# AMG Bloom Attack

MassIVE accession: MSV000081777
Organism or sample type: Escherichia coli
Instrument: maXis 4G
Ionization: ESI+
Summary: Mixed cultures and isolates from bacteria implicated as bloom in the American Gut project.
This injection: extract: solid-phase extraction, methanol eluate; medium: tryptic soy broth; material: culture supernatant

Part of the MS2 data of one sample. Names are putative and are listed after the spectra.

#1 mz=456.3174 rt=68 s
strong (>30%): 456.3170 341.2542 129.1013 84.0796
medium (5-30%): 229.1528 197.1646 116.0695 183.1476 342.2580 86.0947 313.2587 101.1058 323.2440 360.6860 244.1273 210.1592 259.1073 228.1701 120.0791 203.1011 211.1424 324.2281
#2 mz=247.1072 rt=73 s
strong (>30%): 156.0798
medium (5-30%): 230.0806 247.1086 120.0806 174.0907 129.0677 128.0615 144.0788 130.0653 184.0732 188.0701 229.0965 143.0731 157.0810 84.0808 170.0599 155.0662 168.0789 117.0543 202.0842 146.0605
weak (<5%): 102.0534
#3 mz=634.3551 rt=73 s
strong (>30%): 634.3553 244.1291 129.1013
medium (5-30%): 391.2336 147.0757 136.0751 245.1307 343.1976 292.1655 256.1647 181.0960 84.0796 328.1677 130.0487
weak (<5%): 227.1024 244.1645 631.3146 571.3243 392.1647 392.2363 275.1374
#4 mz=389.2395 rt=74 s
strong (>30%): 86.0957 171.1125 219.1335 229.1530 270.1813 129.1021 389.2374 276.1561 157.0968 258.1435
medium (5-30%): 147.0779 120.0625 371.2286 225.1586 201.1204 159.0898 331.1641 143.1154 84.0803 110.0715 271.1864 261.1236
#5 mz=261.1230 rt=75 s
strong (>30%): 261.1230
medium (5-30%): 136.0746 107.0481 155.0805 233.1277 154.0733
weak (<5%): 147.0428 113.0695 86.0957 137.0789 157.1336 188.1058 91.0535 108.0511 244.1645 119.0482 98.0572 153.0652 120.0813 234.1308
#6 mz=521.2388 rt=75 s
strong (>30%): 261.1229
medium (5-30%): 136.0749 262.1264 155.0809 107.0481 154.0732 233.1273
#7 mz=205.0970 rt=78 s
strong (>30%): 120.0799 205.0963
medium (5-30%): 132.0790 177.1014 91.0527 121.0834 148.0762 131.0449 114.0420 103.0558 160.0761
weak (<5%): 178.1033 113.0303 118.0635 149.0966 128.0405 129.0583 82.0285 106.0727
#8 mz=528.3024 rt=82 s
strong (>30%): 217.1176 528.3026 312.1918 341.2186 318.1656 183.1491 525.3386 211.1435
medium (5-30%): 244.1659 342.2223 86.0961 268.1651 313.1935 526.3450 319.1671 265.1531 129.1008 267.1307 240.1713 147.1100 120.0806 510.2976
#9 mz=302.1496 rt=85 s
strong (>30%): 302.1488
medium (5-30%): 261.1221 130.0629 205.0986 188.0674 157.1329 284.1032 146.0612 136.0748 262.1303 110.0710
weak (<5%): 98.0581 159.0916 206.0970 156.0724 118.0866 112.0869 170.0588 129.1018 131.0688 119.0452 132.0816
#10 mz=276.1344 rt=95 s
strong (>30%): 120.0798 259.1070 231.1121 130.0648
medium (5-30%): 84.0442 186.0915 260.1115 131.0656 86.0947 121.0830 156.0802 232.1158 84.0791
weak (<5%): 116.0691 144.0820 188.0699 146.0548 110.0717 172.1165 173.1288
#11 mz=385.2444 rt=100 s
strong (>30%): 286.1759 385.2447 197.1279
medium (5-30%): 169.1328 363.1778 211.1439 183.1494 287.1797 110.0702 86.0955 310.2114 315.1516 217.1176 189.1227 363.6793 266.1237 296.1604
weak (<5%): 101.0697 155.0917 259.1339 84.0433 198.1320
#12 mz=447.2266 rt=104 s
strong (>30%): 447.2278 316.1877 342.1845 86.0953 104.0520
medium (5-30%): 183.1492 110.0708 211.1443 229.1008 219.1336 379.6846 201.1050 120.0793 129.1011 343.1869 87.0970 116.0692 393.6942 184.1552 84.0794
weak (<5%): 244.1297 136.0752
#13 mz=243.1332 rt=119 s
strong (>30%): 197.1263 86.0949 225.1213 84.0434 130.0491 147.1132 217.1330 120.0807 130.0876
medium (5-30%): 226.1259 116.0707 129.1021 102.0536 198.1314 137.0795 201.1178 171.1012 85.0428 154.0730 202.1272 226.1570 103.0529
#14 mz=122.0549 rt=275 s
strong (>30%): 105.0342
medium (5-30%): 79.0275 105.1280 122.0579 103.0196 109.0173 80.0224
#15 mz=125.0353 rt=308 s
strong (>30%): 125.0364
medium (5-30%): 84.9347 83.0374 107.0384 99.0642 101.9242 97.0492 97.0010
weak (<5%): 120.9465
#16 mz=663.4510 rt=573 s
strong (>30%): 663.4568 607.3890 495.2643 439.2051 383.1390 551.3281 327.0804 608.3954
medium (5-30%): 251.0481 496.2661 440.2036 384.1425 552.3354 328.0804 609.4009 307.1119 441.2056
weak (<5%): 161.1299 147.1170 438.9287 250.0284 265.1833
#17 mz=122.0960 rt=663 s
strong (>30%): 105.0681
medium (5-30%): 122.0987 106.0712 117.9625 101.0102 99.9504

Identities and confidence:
1 (456.3174): Ion C22H42N5O5+, likely [M+H]+ of C22H41N5O5; structure open.
Chance of each structure for C22H41N5O5 [M+H]+: 0.09 CC(C)CC(NC(=O)C(NC(=O)C(N)CCCCN)C(C)C)C(=O)N1CCCC1C(=O)O (in silico); 0.03 CCC(C)C(NC(=O)C(NC(=O)C(N)CCCCN)C(C)C)C(=O)N1CCCC1C(=O)O (in silico); 0.88 something else
Peak formulas, by exact mass: 84.0796: C5H10N+; 86.0947: C5H12N+; 101.1058: C5H13N2+; 116.0695: C5H10NO2+; 120.0791: C8H10N+; 129.1013: C6H13N2O+; 183.1476: C10H19N2O+; 197.1646: C11H21N2O+; 203.1011: C8H15N2O4+; 210.1592: C11H20N3O+; 211.1424: C11H19N2O2+; 228.1701: C11H22N3O2+; 229.1528: C11H21N2O3+; 244.1273: C10H18N3O4+; 313.2587: C16H33N4O2+; 323.2440: C17H31N4O2+; 324.2281: C17H30N3O3+; 341.2542: C17H33N4O3+; 456.3170: C22H42N5O5+ precursor
2 (247.1072): Ion formula C13H15N2O3+; adduct and structure open. Estimated probability 1.00.
Peak formulas, by exact mass: 84.0808: C5H10N+; 102.0534: C4H8NO2+; 117.0543: C5H9O3+; 120.0806: C8H10N+; 130.0653: C9H8N+; 144.0788: C10H10N+; 146.0605: C9H8NO+; 156.0798: C11H10N+ loss of C2H5NO3; 168.0789: C12H10N+ loss of CH5NO3; 170.0599: C11H8NO+ loss of C2H7NO2; 174.0907: C11H12NO+ loss of C2H3NO2; 188.0701: C11H10NO2+ loss of C2H5NO; 202.0842: C12H12NO2+ loss of CH3NO; 229.0965: C13H13N2O2+ loss of H2O; 230.0806: C13H12NO3+ loss of NH3; 247.1086: C13H15N2O3+ precursor
3 (634.3551): Ion C30H48N7O8+, likely [M+H]+ of C30H47N7O8; structure open. Estimated probability 0.97.
Chance of each structure for C30H47N7O8 [M+H]+: 0.21 CC(C)C(NC(=O)C(CCCCN)NC(=O)C(N)Cc1ccc(O)cc1)C(=O)N1CCCC1C(=O)NC(CCC(N)=O)C(=O)O (in silico); 0.04 CC(C)C(NC(=O)C(Cc1ccc(O)cc1)NC(=O)C(N)CCCCN)C(=O)N1CCCC1C(=O)NC(CCC(N)=O)C(=O)O (in silico); 0.75 something else
Peak formulas, by exact mass: 84.0796: C5H10N+; 129.1013: C6H13N2O+; 130.0487: C5H8NO3+; 136.0751: C8H10NO+; 147.0757: C5H11N2O3+; 181.0960: C9H13N2O2+; 244.1645: C11H22N3O3+; 256.1647: C12H22N3O3+; 292.1655: C15H22N3O3+; 571.3243: C29H43N6O6+ loss of CH5NO2; 634.3553: C30H48N7O8+ precursor
4 (389.2395): Ion C17H33N4O6+, likely [M+H]+ of C17H32N4O6; structure open.
Peak formulas, by exact mass: 84.0803: C5H10N+; 86.0957: C5H12N+; 110.0715: C5H8N3+; 129.1021: C6H13N2O+; 157.0968: C7H13N2O2+; 159.0898: C10H11N2+; 171.1125: C8H15N2O2+; 219.1335: C9H19N2O4+; 225.1586: C12H21N2O2+; 229.1530: C11H21N2O3+; 258.1435: C11H20N3O4+; 261.1236: C14H17N2O3+; 270.1813: C13H24N3O3+; 371.2286: C17H31N4O5+ loss of H2O; 389.2374: C17H33N4O6+ precursor
5 (261.1230): C14H16N2O3, [M+H]+: cyclo(tyrosyl-prolyl) or an isomer (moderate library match). O=C1C(Cc2ccc(O)cc2)N=C(O)C2CCCN12 Co-elutes with 4, which gives this ion as a fragment: possibly formed in the source.
Peak formulas, by exact mass: 91.0535: C7H7+; 107.0481: C7H7O+; 113.0695: C5H9N2O+; 119.0482: C8H7O+; 136.0746: C8H10NO+; 147.0428: C9H7O2+; 153.0652: C7H9N2O2+; 155.0805: C7H11N2O2+; 188.1058: C12H14NO+ loss of C2H3NO2; 233.1277: C13H17N2O2+ loss of CO; 261.1230: C14H17N2O3+ precursor
6 (521.2388): Ion formula C28H33N4O6+; adduct and structure open. Likely class: Carboxylic acids and derivatives.
Peak formulas, by exact mass: 107.0481: C7H7O+; 136.0749: C8H10NO+; 155.0809: C7H11N2O2+; 233.1273: C13H17N2O2+; 261.1229: C14H17N2O3+
7 (205.0970): Ion formula C11H13N2O2+; adduct and structure open. Estimated probability 1.00.
Peak formulas, by exact mass: 91.0527: C7H7+; 118.0635: C8H8N+ loss of C3H5NO2; 120.0799: C8H10N+ loss of C3H3NO2; 132.0790: C9H10N+ loss of C2H3NO2; 148.0762: C9H10NO+ loss of C2H3NO; 160.0761: C10H10NO+ loss of CH3NO; 177.1014: C10H13N2O+ loss of CO; 205.0963: C11H13N2O2+ precursor
8 (528.3024): Ion C24H42N5O8+, likely [M+H]+ of C24H41N5O8; structure open.
Chance of each structure for C24H41N5O8 [M+H]+: 0.08 CCC(C)C(NC(=O)C1CCCN1)C(=O)NC(C(=O)N1CCCC1C(=O)NC(C(=O)O)C(C)O)C(C)O (in silico); 0.05 CC(C)CC(NC(=O)C1CCCN1)C(=O)NC(C(=O)N1CCCC1C(=O)NC(C(=O)O)C(C)O)C(C)O (in silico); 0.87 something else
Peak formulas, by exact mass: 86.0961: C5H12N+; 120.0806: C8H10N+; 183.1491: C10H19N2O+; 211.1435: C11H19N2O2+; 217.1176: C9H17N2O4+; 240.1713: C12H22N3O2+; 244.1659: C11H22N3O3+; 265.1531: C14H21N2O3+; 268.1651: C13H22N3O3+; 312.1918: C15H26N3O4+; 318.1656: C13H24N3O6+; 528.3026: C24H42N5O8+ precursor
9 (302.1496): Ion formula C16H20N3O3+; adduct and structure open. Likely class: Carboxylic acids and derivatives. Estimated probability 0.99.
Peak formulas, by exact mass: 98.0581: C5H8NO+; 110.0710: C5H8N3+; 112.0869: C5H10N3+; 118.0866: C5H12NO2+; 119.0452: C3H7N2O3+; 129.1018: C6H13N2O+; 132.0816: C9H10N+; 136.0748: C8H10NO+; 146.0612: C9H8NO+; 159.0916: C10H11N2+; 170.0588: C11H8NO+; 205.0986: C11H13N2O2+ loss of C5H7NO; 206.0970: C15H12N+ loss of CH8N2O3; 261.1221: C14H17N2O3+ loss of C2H3N; 302.1488: C16H20N3O3+ precursor
10 (276.1344): Ion formula C14H18N3O3+; adduct and structure open. Estimated probability 1.00.
Peak formulas, by exact mass: 84.0442: C4H6NO+; 84.0791: C5H10N+; 86.0947: C5H12N+; 116.0691: C5H10NO2+; 120.0798: C8H10N+; 130.0648: C9H8N+; 144.0820: C10H10N+; 156.0802: C11H10N+; 186.0915: C12H12NO+ loss of C2H6N2O2; 188.0699: C11H10NO2+ loss of C3H8N2O; 231.1121: C13H15N2O2+ loss of CH3NO; 259.1070: C14H15N2O3+ loss of NH3
11 (385.2444): Ion C18H33N4O5+, likely [M+H]+ of C18H32N4O5; structure open. Estimated probability 0.99.
Chance of each structure for C18H32N4O5 [M+H]+: 0.15 CC(C)CC(NC(=O)C1CCCN1C(=O)C(N)C(C)C)C(=O)NCC(=O)O (in silico); 0.04 CCC(C)C(NC(=O)C1CCCN1C(=O)C(N)C(C)C)C(=O)NCC(=O)O (in silico); 0.81 something else
Peak formulas, by exact mass: 84.0433: C4H6NO+; 86.0955: C5H12N+; 101.0697: C4H9N2O+; 110.0702: C5H8N3+; 155.0917: C6H11N4O+; 169.1328: C9H17N2O+; 183.1494: C10H19N2O+; 189.1227: C8H17N2O3+; 197.1279: C10H17N2O2+; 211.1439: C11H19N2O2+; 217.1176: C9H17N2O4+; 259.1339: C16H19O3+; 286.1759: C13H24N3O4+ loss of C5H9NO; 296.1604: C14H22N3O4+ loss of C4H11NO; 310.2114: C16H28N3O3+ loss of C2H5NO2; 385.2447: C18H33N4O5+ precursor
12 (447.2266): Ion C19H35N4O6S+, likely [M+H]+ of C19H34N4O6S; structure open.
Chance of each structure for C19H34N4O6S [M+H]+: 0.08 CSCCC(N)C(=O)N1CCCC1C(=O)NC(CC(C)C)C(=O)NC(CO)C(=O)O (in silico); 0.07 CCC(C)C(NC(=O)C1CCCN1C(=O)C(N)CCSC)C(=O)NC(CO)C(=O)O (in silico); 0.85 something else
Peak formulas, by exact mass: 84.0794: C5H10N+; 86.0953: C5H12N+; 104.0520: C4H10NS+; 110.0708: C5H8N3+; 120.0793: C8H10N+; 129.1011: C6H13N2O+; 136.0752: C8H10NO+; 183.1492: C10H19N2O+; 201.1050: C9H17N2OS+; 211.1443: C11H19N2O2+; 219.1336: C9H19N2O4+; 244.1297: C10H18N3O4+; 316.1877: C14H26N3O5+; 342.1845: C16H28N3O3S+; 447.2278: C19H35N4O6S+ precursor
13 (243.1332): Ion C11H19N2O4+, likely [M+H]+ of C11H18N2O4; structure open. Likely class: Carboxylic acids and derivatives. Estimated probability 0.96.
Chance of each structure for C11H18N2O4 [M+H]+: 0.38 CC(C)CC1NC(=O)C(CCC(=O)O)NC1=O; 0.06 Pyroglutamylleucine, CC(C)CC(NC(=O)C1CCC(=O)N1)C(=O)O; 0.06 3-(5-butan-2-yl-3,6-dioxopiperazin-2-yl)propanoic acid, CCC(C)C1NC(=O)C(CCC(=O)O)NC1=O; 0.50 something else
Peak formulas, by exact mass: 84.0434: C4H6NO+; 86.0949: C5H12N+; 102.0536: C4H8NO2+; 103.0529: C8H7+; 116.0707: C5H10NO2+; 120.0807: C8H10N+; 129.1021: C6H13N2O+; 130.0491: C5H8NO3+; 130.0876: C6H12NO2+; 137.0795: C5H13O4+; 147.1132: C6H15N2O2+ loss of C5H4O2; 171.1012: C9H15O3+ loss of C2H4N2O; 197.1263: C10H17N2O2+ loss of CH2O2; 225.1213: C11H17N2O3+ loss of H2O
14 (122.0549): No confident match or formula.
15 (125.0353): Not annotated.
16 (663.4510): C42H63O4P, [M+H]+: Tris(2,4-di-tert-butylphenyl)phosphate or an isomer (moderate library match). CC(C)(C)c1ccc(OP(=O)(Oc2ccc(C(C)(C)C)cc2C(C)(C)C)Oc2ccc(C(C)(C)C)cc2C(C)(C)C)c(C(C)(C)C)c1.
Peak formulas, by exact mass: 383.1390: C22H24O4P+; 439.2051: C26H32O4P+; 495.2643: C30H40O4P+; 551.3281: C34H48O4P+; 607.3890: C38H56O4P+ loss of C4H8; 663.4568: C42H64O4P+ precursor
17 (122.0960): Ion formula C8H12N+; adduct and structure open.
Peak formulas, by exact mass: 105.0681: C8H9+ loss of NH3
